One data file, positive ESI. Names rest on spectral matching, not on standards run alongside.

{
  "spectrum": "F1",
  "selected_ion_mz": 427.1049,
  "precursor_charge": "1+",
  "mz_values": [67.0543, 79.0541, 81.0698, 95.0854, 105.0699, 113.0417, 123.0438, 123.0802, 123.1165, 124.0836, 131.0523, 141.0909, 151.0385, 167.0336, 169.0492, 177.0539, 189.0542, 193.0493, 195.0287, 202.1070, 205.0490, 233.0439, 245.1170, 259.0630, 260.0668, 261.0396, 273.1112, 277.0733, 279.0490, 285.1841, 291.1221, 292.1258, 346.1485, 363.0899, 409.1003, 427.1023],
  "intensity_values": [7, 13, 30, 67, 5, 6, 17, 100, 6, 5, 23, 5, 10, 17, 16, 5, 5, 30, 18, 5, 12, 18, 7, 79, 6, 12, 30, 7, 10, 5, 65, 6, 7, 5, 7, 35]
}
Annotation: Ion formula C19H23O9S+; adduct and structure open. (p = 0.99). Observed at 3.1 min.
Assigned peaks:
427.1023 = C19H23O9S+ precursor
363.0899 = C18H19O6S+ (loss of CH2O2 + H2O)
291.1221 = C16H19O5+ (loss of C3H4O4S)
279.0490 = C13H11O7+ (loss of C6H12O2S)
277.0733 = C11H17O6S+ (loss of C8H6O3)
273.1112 = C16H17O4+ (loss of C3H6O5S)
261.0396 = C13H9O6+ (loss of C6H14O3S)
259.0630 = C11H15O5S+ (loss of C8H8O4)
245.1170 = C15H17O3+ (loss of C4H6O6S)
233.0439 = C12H9O5+ (loss of C7H14O4S)
205.0490 = C11H9O4+
195.0287 = C9H7O5+
193.0493 = C10H9O4+
189.0542 = C11H9O3+
177.0539 = C10H9O3+
169.0492 = C8H9O4+
167.0336 = C8H7O4+
151.0385 = C8H7O3+
141.0909 = C8H13O2+
131.0523 = C6H11OS+
123.1165 = C9H15+
123.0802 = C8H11O+
123.0438 = C7H7O2+
113.0417 = C6H9S+
105.0699 = C8H9+
95.0854 = C7H11+
81.0698 = C6H9+
79.0541 = C6H7+
67.0543 = C5H7+

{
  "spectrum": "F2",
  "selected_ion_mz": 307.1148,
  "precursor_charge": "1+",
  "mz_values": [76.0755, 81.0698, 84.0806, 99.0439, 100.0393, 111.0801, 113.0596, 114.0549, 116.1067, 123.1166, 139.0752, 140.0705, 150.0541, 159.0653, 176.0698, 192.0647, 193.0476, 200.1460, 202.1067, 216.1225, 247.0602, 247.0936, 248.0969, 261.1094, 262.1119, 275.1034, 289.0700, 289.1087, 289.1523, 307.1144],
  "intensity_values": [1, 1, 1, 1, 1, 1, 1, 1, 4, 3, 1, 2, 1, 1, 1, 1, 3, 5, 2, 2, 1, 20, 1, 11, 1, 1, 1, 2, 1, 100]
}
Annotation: Likely formula C14H20O6 ([M+Na]+, ion C14H20NaO6+). (p = 0.92). Observed at 3.1 min.
Assigned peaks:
307.1144 = C14H20NaO6+ precursor
261.1094 = C13H18NaO4+ (loss of CH2O2)
247.0936 = C12H16NaO4+ (loss of C2H4O2)
193.0476 = C8H10NaO4+ (loss of C6H10O2)
159.0653 = C7H11O4+ (loss of C7H9NaO2)
139.0752 = C8H11O2+ (loss of C6H9NaO4)
123.1166 = C9H15+ (loss of C5H5NaO6)
81.0698 = C6H9+

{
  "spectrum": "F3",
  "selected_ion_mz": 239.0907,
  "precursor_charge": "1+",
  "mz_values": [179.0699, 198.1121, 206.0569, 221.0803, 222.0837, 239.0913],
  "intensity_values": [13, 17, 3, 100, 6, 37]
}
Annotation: Likely formula C12H14O5 ([M+H]+, ion C12H15O5+). (p = 0.99). Observed at 3.1 min.
Assigned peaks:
239.0913 = C12H15O5+ precursor
221.0803 = C12H13O4+ (loss of H2O)
179.0699 = C10H11O3+ (loss of C2H4O2)

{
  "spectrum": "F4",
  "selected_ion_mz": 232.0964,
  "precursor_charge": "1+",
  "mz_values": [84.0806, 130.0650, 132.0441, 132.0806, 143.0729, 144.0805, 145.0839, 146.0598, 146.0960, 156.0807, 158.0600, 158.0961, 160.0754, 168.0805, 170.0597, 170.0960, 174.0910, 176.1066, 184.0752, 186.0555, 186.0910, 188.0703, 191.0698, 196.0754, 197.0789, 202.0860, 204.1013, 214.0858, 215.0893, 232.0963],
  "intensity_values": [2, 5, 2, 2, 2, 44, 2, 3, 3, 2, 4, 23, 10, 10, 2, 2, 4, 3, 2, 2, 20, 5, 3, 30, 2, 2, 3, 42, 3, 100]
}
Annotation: Likely formula C13H13NO3 ([M+H]+, ion C13H14NO3+). (p = 0.84). Observed at 3.1 min.
Assigned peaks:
232.0963 = C13H14NO3+ precursor
214.0858 = C13H12NO2+ (loss of H2O)
204.1013 = C12H14NO2+ (loss of CO)
202.0860 = C12H12NO2+ (loss of CH2O)
196.0754 = C13H10NO+ (loss of 2 H2O)
191.0698 = C11H11O3+ (loss of C2H3N)
188.0703 = C11H10NO2+ (loss of C2H4O)
186.0910 = C12H12NO+ (loss of CH2O2)
186.0555 = C11H8NO2+ (loss of C2H6O)
176.1066 = C11H14NO+ (loss of C2O2)
174.0910 = C11H12NO+ (loss of C2H2O2)
170.0960 = C12H12N+ (loss of CH2O3)
170.0597 = C11H8NO+ (loss of C2H6O2)
168.0805 = C12H10N+ (loss of CH2O2 + H2O)
160.0754 = C10H10NO+ (loss of C3H4O2)
158.0961 = C11H12N+ (loss of C2H2O3)
158.0600 = C10H8NO+ (loss of C3H6O2)
156.0807 = C11H10N+ (loss of C2H4O3)
146.0960 = C10H12N+ (loss of C3H2O3)
146.0598 = C9H8NO+ (loss of C4H6O2)
144.0805 = C10H10N+ (loss of C3H4O3)
132.0806 = C9H10N+ (loss of C4H4O3)
132.0441 = C8H6NO+ (loss of C5H8O2)
130.0650 = C9H8N+ (loss of C4H6O3)
84.0806 = C5H10N+ (loss of C8H4O3)

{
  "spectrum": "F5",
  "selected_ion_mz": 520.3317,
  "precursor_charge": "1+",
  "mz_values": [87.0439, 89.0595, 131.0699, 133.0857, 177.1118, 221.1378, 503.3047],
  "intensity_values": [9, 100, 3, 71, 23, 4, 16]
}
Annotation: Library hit: undecaethylene glycol; C22H46O12; [M+NH4]+; C(COCCOCCOCCOCCOCCOCCOCCO)OCCOCCOCCO. Observed at 3.1 min.
Assigned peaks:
503.3047 = C22H47O12+ (loss of NH3)
221.1378 = C10H21O5+ (*CCOCCOCCOCCOCCO)
177.1118 = C8H17O4+ (*CCOCCOCCOCCO)
133.0857 = C6H13O3+ (*CCOCCOCCO)
131.0699 = C6H11O3+
89.0595 = C4H9O2+ (*CCOCCO)
87.0439 = C4H7O2+

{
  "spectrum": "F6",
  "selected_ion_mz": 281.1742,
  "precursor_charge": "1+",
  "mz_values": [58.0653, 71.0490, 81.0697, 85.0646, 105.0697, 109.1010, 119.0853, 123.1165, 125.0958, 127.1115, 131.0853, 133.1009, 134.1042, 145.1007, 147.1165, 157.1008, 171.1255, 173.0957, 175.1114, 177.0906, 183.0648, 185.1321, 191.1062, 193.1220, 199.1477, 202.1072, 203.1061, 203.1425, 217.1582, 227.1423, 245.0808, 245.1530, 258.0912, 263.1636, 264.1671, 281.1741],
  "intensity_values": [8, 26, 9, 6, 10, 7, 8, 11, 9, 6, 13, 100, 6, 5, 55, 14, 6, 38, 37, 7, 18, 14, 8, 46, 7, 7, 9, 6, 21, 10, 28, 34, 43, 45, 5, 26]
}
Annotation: Ion formula C16H25O4+; adduct and structure open. (p = 1.00). Observed at 3.2 min.
Assigned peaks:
281.1741 = C16H25O4+ precursor
263.1636 = C16H23O3+ (loss of H2O)
245.1530 = C16H21O2+ (loss of 2 H2O)
227.1423 = C16H19O+ (loss of 3 H2O)
217.1582 = C15H21O+ (loss of CH2O2 + H2O)
203.1425 = C14H19O+ (loss of C2H6O3)
203.1061 = C13H15O2+ (loss of C3H10O2)
199.1477 = C15H19+ (loss of CH6O4)
193.1220 = C12H17O2+ (loss of C4H8O2)
191.1062 = C12H15O2+ (loss of C4H10O2)
185.1321 = C14H17+ (loss of C2H8O4)
183.0648 = C9H11O4+ (loss of C7H14)
177.0906 = C11H13O2+ (loss of C5H12O2)
175.1114 = C12H15O+ (loss of C4H10O3)
147.1165 = C11H15+ (loss of C5H10O4)
145.1007 = C11H13+ (loss of C5H12O4)
133.1009 = C10H13+ (loss of C6H12O4)
131.0853 = C10H11+ (loss of C6H14O4)
127.1115 = C8H15O+ (loss of C8H10O3)
125.0958 = C8H13O+ (loss of C8H12O3)
123.1165 = C9H15+ (loss of C7H10O4)
119.0853 = C9H11+ (loss of C7H14O4)
109.1010 = C8H13+ (loss of C8H12O4)
105.0697 = C8H9+ (loss of C8H16O4)
85.0646 = C5H9O+ (loss of C11H16O3)
81.0697 = C6H9+
71.0490 = C4H7O+

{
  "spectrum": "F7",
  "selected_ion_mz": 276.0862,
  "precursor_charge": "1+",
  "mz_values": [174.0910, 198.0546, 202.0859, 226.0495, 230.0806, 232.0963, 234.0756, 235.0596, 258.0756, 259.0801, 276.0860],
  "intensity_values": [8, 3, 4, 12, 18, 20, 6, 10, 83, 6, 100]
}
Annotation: Ion formula C14H14NO5+; adduct and structure open. (p = 0.99). Observed at 3.2 min.
Assigned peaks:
276.0860 = C14H14NO5+ precursor
258.0756 = C14H12NO4+ (loss of H2O)
235.0596 = C12H11O5+ (loss of C2H3N)
234.0756 = C12H12NO4+ (loss of C2H2O)
232.0963 = C13H14NO3+ (loss of CO2)
230.0806 = C13H12NO3+ (loss of CH2O2)
226.0495 = C13H8NO3+ (loss of CH6O2)
202.0859 = C12H12NO2+ (loss of C2H2O3)
198.0546 = C12H8NO2+ (loss of C2H6O3)
174.0910 = C11H12NO+ (loss of C3H2O4)

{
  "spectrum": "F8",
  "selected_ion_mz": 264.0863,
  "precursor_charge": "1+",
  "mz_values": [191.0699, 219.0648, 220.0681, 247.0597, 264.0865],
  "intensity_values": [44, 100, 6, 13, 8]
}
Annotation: Ion formula probably C13H14NO5+. (p = 0.76). Observed at 3.3 min.
Assigned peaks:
264.0865 = C13H14NO5+ precursor
247.0597 = C13H11O5+ (loss of NH3)
219.0648 = C12H11O4+ (loss of CH3NO)
191.0699 = C11H11O3+ (loss of C2H3NO2)

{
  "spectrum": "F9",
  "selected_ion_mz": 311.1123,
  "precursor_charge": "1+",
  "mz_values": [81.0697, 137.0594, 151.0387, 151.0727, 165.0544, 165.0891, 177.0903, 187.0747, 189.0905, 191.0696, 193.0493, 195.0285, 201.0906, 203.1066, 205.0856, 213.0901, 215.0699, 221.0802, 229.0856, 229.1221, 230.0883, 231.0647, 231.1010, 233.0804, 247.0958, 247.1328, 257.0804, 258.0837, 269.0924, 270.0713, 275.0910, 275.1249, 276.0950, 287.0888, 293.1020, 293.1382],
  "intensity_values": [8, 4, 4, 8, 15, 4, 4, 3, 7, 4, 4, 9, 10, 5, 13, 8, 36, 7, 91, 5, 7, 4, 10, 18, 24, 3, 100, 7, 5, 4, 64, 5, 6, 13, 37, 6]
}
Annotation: Ion formula C15H19O7+; adduct and structure open. (p = 1.00). Observed at 3.3 min.
Assigned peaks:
293.1020 = C15H17O6+ (loss of H2O)
275.0910 = C15H15O5+ (loss of 2 H2O)
257.0804 = C15H13O4+ (loss of 3 H2O)
247.0958 = C14H15O4+ (loss of CH2O2 + H2O)
233.0804 = C13H13O4+ (loss of C2H6O3)
231.1010 = C14H15O3+ (loss of CH4O4)
231.0647 = C13H11O4+ (loss of C2H8O3)
229.0856 = C14H13O3+ (loss of CH6O4)
221.0802 = C12H13O4+ (loss of C3H6O3)
215.0699 = C13H11O3+ (loss of C2H8O4)
213.0901 = C14H13O2+ (loss of CH6O5)
205.0856 = C12H13O3+ (loss of C3H6O4)
203.1066 = C13H15O2+ (loss of C2H4O5)
201.0906 = C13H13O2+ (loss of C2H6O5)
195.0285 = C9H7O5+ (loss of C6H12O2)
191.0696 = C11H11O3+ (loss of C4H8O4)
189.0905 = C12H13O2+ (loss of C3H6O5)
177.0903 = C11H13O2+ (loss of C4H6O5)
165.0544 = C9H9O3+ (loss of C6H10O4)
81.0697 = C6H9+

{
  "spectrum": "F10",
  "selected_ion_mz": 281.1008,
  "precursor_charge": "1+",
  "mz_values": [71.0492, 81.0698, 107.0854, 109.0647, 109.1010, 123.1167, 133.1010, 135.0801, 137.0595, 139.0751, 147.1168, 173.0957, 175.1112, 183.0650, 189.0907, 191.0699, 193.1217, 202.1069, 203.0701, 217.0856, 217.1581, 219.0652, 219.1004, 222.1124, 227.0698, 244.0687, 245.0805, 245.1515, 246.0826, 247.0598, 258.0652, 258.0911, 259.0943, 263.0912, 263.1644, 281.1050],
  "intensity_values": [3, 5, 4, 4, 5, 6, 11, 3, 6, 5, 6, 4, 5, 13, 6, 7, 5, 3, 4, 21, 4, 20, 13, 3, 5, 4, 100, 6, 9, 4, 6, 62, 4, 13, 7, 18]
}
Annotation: Likely formula C14H16O6 ([M+H]+, ion C14H17O6+). (p = 0.95). Observed at 3.3 min.
Assigned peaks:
263.0912 = C14H15O5+ (loss of H2O)
245.0805 = C14H13O4+ (loss of 2 H2O)
227.0698 = C14H11O3+ (loss of 3 H2O)
219.1004 = C13H15O3+ (loss of CH2O3)
219.0652 = C12H11O4+ (loss of C2H6O2)
217.0856 = C13H13O3+ (loss of CH2O2 + H2O)
203.0701 = C12H11O3+ (loss of C2H6O3)
193.1217 = C12H17O2+ (loss of C2O4)
191.0699 = C11H11O3+ (loss of C3H6O3)
189.0907 = C12H13O2+ (loss of C2H4O4)
183.0650 = C9H11O4+ (loss of C5H6O2)
175.1112 = C12H15O+ (loss of C2H2O5)
173.0957 = C12H13O+ (loss of C2H4O5)
147.1168 = C11H15+ (loss of C3H2O6)
139.0751 = C8H11O2+ (loss of C6H6O4)
137.0595 = C8H9O2+ (loss of C6H8O4)
133.1010 = C10H13+ (loss of C4H4O6)
109.1010 = C8H13+ (loss of C6H4O6)
109.0647 = C7H9O+ (loss of C7H8O5)
81.0698 = C6H9+

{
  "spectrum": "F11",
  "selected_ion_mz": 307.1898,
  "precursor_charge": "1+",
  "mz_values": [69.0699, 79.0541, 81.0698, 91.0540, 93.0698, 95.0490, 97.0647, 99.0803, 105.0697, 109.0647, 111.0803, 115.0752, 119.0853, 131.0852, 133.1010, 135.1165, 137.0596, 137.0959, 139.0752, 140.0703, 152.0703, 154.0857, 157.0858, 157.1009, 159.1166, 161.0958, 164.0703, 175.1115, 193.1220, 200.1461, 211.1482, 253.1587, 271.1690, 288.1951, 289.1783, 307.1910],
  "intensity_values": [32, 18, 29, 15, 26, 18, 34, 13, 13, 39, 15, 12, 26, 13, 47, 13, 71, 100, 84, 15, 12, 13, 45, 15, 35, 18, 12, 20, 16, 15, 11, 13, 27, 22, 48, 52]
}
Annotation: Ion formula C18H27O4+; adduct and structure open. (p = 1.00). Observed at 3.3 min.
Assigned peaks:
307.1910 = C18H27O4+ precursor
271.1690 = C18H23O2+ (loss of 2 H2O)
253.1587 = C18H21O+ (loss of 3 H2O)
211.1482 = C16H19+ (loss of C2H8O4)
193.1220 = C12H17O2+ (loss of C6H10O2)
175.1115 = C12H15O+ (loss of C6H12O3)
161.0958 = C11H13O+ (loss of C7H14O3)
159.1166 = C12H15+ (loss of C6H12O4)
157.1009 = C12H13+ (loss of C6H14O4)
157.0858 = C8H13O3+ (loss of C10H14O)
139.0752 = C8H11O2+ (loss of C10H16O2)
137.0959 = C9H13O+ (loss of C9H14O3)
137.0596 = C8H9O2+ (loss of C10H18O2)
135.1165 = C10H15+ (loss of C8H12O4)
133.1010 = C10H13+ (loss of C8H14O4)
131.0852 = C10H11+ (loss of C8H16O4)
119.0853 = C9H11+ (loss of C9H16O4)
115.0752 = C6H11O2+ (loss of C12H16O2)
111.0803 = C7H11O+ (loss of C11H16O3)
109.0647 = C7H9O+ (loss of C11H18O3)
105.0697 = C8H9+
99.0803 = C6H11O+
97.0647 = C6H9O+
95.0490 = C6H7O+
93.0698 = C7H9+
91.0540 = C7H7+
81.0698 = C6H9+
79.0541 = C6H7+
69.0699 = C5H9+

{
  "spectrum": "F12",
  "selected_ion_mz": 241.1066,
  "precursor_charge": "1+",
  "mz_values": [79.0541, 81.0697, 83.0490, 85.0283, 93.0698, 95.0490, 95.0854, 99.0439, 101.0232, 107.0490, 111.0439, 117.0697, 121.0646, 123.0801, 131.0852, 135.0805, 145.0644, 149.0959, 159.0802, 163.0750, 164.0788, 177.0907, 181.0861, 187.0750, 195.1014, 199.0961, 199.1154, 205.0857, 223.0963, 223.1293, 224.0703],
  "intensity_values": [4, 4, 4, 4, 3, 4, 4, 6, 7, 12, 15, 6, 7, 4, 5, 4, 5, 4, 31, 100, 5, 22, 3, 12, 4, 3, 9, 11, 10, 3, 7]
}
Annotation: Likely formula C12H16O5 ([M+H]+, ion C12H17O5+). (p = 0.91). Observed at 3.3 min.
Assigned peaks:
223.0963 = C12H15O4+ (loss of H2O)
205.0857 = C12H13O3+ (loss of 2 H2O)
187.0750 = C12H11O2+ (loss of 3 H2O)
177.0907 = C11H13O2+ (loss of CH2O2 + H2O)
163.0750 = C10H11O2+ (loss of C2H6O3)
159.0802 = C11H11O+ (loss of CH6O4)
145.0644 = C10H9O+ (loss of C2H8O4)
135.0805 = C9H11O+ (loss of C3H6O4)
131.0852 = C10H11+ (loss of C2H6O5)
123.0801 = C8H11O+ (loss of C4H6O4)
121.0646 = C8H9O+ (loss of C4H8O4)
117.0697 = C9H9+ (loss of C3H8O5)
111.0439 = C6H7O2+ (loss of C6H10O3)
107.0490 = C7H7O+ (loss of C5H10O4)
101.0232 = C4H5O3+ (loss of C8H12O2)
99.0439 = C5H7O2+ (loss of C7H10O3)
85.0283 = C4H5O2+ (loss of C8H12O3)
81.0697 = C6H9+ (loss of C6H8O5)
79.0541 = C6H7+ (loss of C6H10O5)

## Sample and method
Organism or sample type: Alternaria
Instrument: Q Exactive
Extract: ethyl acetate
Material: fungal culture extract
Method: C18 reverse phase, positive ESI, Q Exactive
Time: 3 weeks
Data set: Chemical and Genetic Fungal Diversity
